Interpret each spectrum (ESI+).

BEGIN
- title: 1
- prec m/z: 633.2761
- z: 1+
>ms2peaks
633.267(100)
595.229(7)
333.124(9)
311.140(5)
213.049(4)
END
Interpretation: Ion C35H38N4NaO6+, likely [M+Na]+ of C35H38N4O6; structure open. Another ion of the same compound would help confirm this. Confidence 0.92. Elutes at 394 s.

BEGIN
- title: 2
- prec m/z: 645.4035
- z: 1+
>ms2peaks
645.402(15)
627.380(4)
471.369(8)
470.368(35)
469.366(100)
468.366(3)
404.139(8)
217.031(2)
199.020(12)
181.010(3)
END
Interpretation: Ion C35H58NaO9+, likely [M+Na]+ of C35H58O9; structure open. Confidence 0.96. Elutes at 441 s.
Annotated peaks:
- 199.020 C6H8NaO6+

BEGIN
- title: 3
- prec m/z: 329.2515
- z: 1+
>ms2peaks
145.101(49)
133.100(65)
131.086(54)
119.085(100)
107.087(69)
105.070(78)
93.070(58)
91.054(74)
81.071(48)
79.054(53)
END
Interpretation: Composition C22H33O2+; not identified further. Confidence 1.00. Elutes at 474 s.
Annotated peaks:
- 145.101 C11H13+
- 133.100 C10H13+
- 131.086 C10H11+
- 119.085 C9H11+
- 107.087 C8H11+
- 105.070 C8H9+
- 93.070 C7H9+
- 91.054 C7H7+
- 81.071 C6H9+
- 79.054 C6H7+

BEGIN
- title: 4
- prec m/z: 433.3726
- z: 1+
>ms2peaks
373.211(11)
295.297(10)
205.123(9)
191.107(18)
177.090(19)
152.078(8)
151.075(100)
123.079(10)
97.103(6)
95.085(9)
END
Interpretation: Ion C28H49O3+, likely [M+H]+ of C28H48O3; structure open. Confidence 0.91. Elutes at 475 s.
Annotated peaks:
- 295.297 C20H39O+
- 205.123 C13H17O2+
- 191.107 C12H15O2+
- 177.090 C11H13O2+
- 151.075 C9H11O2+
- 123.079 C8H11O+
- 95.085 C7H11+
Candidates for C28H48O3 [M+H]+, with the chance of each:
- 13'-Hydroxy-gamma-tocopherol, Cc1c(O)cc2c(c1C)OC(C)(CCCC(C)CCCC(C)CCCC(C)CO)CC2 0.30
- Cc1cc(O)c(C)c2c1OC(C)(CCCC(C)CCCC(C)CCCC(C)CO)CC2 (in silico) 0.04
- something else 0.66

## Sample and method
Organism: Homo sapiens
MS platform: maXis
Study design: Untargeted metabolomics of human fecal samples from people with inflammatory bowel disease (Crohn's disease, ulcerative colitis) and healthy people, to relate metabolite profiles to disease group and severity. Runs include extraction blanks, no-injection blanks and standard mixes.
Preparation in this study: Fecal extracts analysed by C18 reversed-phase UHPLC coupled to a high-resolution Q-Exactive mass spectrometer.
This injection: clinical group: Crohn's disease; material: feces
Title: IBD Severity Part 2 Human Samples
Repository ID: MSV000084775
